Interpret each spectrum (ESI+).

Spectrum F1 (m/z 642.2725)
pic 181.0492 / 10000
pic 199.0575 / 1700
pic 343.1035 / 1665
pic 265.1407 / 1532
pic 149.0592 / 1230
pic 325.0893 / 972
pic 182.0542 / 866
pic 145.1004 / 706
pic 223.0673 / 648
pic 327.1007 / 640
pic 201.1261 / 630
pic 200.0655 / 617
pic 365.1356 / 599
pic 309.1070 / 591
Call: The ion is C30H44NO14+. This ion alone may not settle the call. Observed at 4.1 min.
Assigned peaks: 343.1035 C18H17NO6+•; 327.1007 C22H15O3+; 325.0893 C15H17O8+; 201.1261 C14H17O+; 181.0492 C9H9O4+; 149.0592 C9H9O2+; 145.1004 C11H13+

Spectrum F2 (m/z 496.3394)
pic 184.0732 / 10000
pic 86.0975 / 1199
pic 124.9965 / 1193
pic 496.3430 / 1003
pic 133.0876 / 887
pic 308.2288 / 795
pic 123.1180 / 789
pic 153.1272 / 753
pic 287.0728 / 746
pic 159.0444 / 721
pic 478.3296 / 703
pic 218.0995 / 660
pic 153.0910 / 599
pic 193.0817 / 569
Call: The ion is C24H51NO7P+. Observed at 6.7 min.
Assigned peaks: 496.3430 C24H51NO7P+ precursor; 478.3296 C24H49NO6P+; 184.0732 C5H15NO4P+; 159.0444 C10H7O2+; 153.1272 C10H17O+; 153.0910 C9H13O2+

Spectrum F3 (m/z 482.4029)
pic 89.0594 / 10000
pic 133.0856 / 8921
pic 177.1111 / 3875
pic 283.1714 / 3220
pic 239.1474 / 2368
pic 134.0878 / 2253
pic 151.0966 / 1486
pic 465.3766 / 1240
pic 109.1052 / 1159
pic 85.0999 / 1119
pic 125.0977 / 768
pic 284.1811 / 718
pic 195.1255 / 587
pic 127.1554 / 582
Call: Likely formula C25H52O7 ([M+NH4]+, ion C25H56NO7+). Likely class: Organooxygen compounds. Observed at 7.5 min.
Ranked candidates for C25H52O7 [M+NH4]+: CCCCCCCCCCCCCOCCOCCOCCOCCOCCOCCO, p=30%; CC(C)CCCCCCCCCCOCCOCCOCCOCCOCCOCCO, p=12%; other, p=58%
Assigned peaks: 465.3766 C25H53O7+; 239.1474 C10H23O6+; 151.0966 C6H15O4+; 85.0999 C6H13+

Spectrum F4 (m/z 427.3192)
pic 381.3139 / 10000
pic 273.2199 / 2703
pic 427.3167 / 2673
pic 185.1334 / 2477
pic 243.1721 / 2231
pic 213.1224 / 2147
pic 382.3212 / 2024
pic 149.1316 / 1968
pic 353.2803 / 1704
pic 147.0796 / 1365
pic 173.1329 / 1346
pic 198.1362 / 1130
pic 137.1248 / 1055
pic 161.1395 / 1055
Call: The ion is C28H43O3+. Observed at 8.4 min.
Assigned peaks: 427.3167 C28H43O3+ precursor; 382.3212 C27H42O+•; 381.3139 C27H41O+; 273.2199 C19H29O+; 173.1329 C13H17+; 149.1316 C11H17+; 147.0796 C10H11O+

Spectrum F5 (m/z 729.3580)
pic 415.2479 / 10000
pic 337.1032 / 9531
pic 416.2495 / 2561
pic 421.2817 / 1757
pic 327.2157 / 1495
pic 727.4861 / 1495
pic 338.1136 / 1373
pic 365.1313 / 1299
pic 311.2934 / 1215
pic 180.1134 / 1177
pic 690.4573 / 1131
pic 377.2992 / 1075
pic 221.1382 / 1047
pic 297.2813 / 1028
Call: Best formula C38H43F3N10O2 as [M+H]+; not identified further. Observed at 9.0 min.
Assigned peaks: 337.1032 C21H15F2O2+

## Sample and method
Organism or sample type: Homo sapiens
Acquired on: maXis
Study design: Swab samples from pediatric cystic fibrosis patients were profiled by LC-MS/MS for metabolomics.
Clinical group: pediatric cystic fibrosis
Method: maXis LC-MS/MS
Data set: Pediatric CF samples
MassIVE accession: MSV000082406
